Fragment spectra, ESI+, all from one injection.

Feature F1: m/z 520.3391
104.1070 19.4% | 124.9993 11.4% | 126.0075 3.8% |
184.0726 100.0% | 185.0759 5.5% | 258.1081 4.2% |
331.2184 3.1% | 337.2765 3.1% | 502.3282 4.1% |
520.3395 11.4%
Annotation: LPC 18:2, C26H50NO7P, [M+H]+; lysophosphatidylcholine by its class-specific fragments. Double-bond position and branching are not determined. Retention time: 529 s.
Peak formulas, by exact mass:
104.1070 = C5H14NO+
124.9993 = C2H6O4P+
184.0726 = C5H15NO4P+
258.1081 = C8H21NO6P+
502.3282 = C26H49NO6P+
520.3395 = C26H51NO7P+ (precursor)

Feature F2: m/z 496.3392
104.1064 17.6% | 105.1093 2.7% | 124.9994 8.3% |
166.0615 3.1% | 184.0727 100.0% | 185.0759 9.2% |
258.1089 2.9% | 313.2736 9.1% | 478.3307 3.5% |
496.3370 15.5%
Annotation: lysophosphatidylcholine; LPC 16:0; C24H50NO7P; [M+H]+. The spectrum gives chain length, not branching or attachment site. Retention time: 549 s.
Peak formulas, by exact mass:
104.1064 = C5H14NO+
124.9994 = C2H6O4P+
184.0727 = C5H15NO4P+
313.2736 = C19H37O3+
496.3370 = C24H51NO7P+ (precursor)

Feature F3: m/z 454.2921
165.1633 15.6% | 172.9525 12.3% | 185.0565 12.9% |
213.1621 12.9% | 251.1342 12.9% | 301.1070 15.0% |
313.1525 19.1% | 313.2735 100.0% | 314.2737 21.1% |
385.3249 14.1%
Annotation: lysophosphatidylethanolamine; LPE 16:0; C21H44NO7P; [M+H]+. The spectrum gives chain length, not branching or attachment site. Retention time: 533 s.
Peak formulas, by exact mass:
165.1633 = C12H21+
185.0565 = C5H14O5P+
213.1621 = C16H21+
313.2735 = C19H37O3+

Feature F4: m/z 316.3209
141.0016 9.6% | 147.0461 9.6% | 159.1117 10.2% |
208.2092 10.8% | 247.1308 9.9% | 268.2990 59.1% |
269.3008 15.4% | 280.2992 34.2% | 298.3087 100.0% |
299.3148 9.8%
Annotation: Ion formula C19H42NO2+; adduct and structure open. Retention time: 539 s.
Peak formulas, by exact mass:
268.2990 = C18H38N+
280.2992 = C19H38N+
298.3087 = C19H40NO+

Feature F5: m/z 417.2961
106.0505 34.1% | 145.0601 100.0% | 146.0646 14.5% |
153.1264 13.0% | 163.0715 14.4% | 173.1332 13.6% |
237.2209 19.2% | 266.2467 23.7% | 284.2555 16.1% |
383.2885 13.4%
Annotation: C21H41N2O6+; most likely C21H40N2O6 as [M+H]+. No structure assigned. Retention time: 522 s.
Candidates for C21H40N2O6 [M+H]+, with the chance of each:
CCCCCCCCCCCCCC(O)CC(=O)NCC(=O)NC(CO)C(=O)O (in silico), p=13%
CC(C)CCCCCCCCCCC(O)CC(=O)NCC(=O)NC(CO)C(=O)O (in silico), p=7%
not listed, p=80%
Peak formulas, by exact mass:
106.0505 = C3H8NO3+
145.0601 = C5H9N2O3+
153.1264 = C10H17O+
163.0715 = C5H11N2O4+
237.2209 = C16H29O+
266.2467 = C17H32NO+
284.2555 = C17H34NO2+

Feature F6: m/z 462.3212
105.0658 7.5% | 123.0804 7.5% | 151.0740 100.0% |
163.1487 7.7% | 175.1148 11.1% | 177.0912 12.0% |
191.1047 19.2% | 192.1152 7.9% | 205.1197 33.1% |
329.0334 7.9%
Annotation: Ion formula C27H44NO5+; adduct and structure open. Retention time: 588 s.
Peak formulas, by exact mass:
123.0804 = C8H11O+
151.0740 = C9H11O2+
177.0912 = C11H13O2+
191.1047 = C12H15O2+

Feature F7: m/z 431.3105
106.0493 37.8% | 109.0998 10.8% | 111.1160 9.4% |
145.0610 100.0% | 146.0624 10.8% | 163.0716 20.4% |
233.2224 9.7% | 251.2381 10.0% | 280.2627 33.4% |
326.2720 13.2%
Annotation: C22H43N2O6+; most likely C22H42N2O6 as [M+H]+. No structure assigned. Likely class: Carboxylic acids and derivatives. Retention time: 555 s.
Candidates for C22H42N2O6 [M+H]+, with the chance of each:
N-3-hydroxy-13-methyl-hexadecanoyl glycyl-serine, CC(C)CCCCCCCCCCCC(O)CC(=O)NCC(=O)NC(CO)C(=O)O, p=30%
CCCC(C)CCCCCCCCCC(O)CC(=O)NCC(=O)NC(CO)C(=O)O, p=9%
CCCCCCCCCCCCCCC(O)CC(=O)NCC(=O)NC(CO)C(=O)O (in silico), p=5%
not listed, p=56%
Peak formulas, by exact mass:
106.0493 = C3H8NO3+
109.0998 = C8H13+
111.1160 = C8H15+
145.0610 = C5H9N2O3+
163.0716 = C5H11N2O4+
233.2224 = C12H29N2O2+
280.2627 = C18H34NO+

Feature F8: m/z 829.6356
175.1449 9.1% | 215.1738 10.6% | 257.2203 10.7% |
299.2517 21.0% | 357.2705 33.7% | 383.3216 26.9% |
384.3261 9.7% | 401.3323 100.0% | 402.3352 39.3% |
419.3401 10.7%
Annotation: Unassigned. Retention time: 498 s.

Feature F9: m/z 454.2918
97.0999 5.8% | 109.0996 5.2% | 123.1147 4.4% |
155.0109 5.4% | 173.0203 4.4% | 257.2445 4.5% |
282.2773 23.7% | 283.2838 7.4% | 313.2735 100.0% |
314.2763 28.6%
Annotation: [M+H]+ of LPE 16:0, C21H44NO7P (rule-based lipid annotation). Branching and the place of the chain on the backbone are not determined. Retention time: 544 s.
Peak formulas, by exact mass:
97.0999 = C7H13+
173.0203 = C3H10O6P+
282.2773 = C18H36NO+
313.2735 = C19H37O3+

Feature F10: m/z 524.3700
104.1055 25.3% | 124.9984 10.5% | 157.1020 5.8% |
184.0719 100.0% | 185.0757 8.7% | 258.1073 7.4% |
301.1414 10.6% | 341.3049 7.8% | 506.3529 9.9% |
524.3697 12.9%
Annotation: lysophosphatidylcholine; LPC 18:0; C26H54NO7P; [M+H]+. Branching and the place of the chain on the backbone are not determined. Retention time: 608 s.
Peak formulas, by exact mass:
104.1055 = C5H14NO+
124.9984 = C2H6O4P+
184.0719 = C5H15NO4P+
258.1073 = C8H21NO6P+
301.1414 = C11H26O7P+
341.3049 = C21H41O3+
524.3697 = C26H55NO7P+ (precursor)

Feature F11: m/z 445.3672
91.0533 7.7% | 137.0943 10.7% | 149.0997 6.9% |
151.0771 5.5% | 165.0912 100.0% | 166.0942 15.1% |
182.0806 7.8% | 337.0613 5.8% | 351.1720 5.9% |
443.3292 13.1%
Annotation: Ion formula C29H49O3+; adduct and structure open. Likely class: Prenol lipids. Retention time: 636 s.
Peak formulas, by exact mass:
91.0533 = C7H7+
165.0912 = C10H13O2+

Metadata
Sample origin: Homo sapiens
Mass spectrometer: maXis
Preparation in this study: C18 reversed-phase LC-MS/MS, positive polarity, maXis instrument.
Clinical group: inflammatory bowel disease
Material: stool
Method: C18 LC-MS/MS, positive mode, maXis
Project: IBD Biobank Stool Samples - C18-LC-MS/MS Positive Polarity
MassIVE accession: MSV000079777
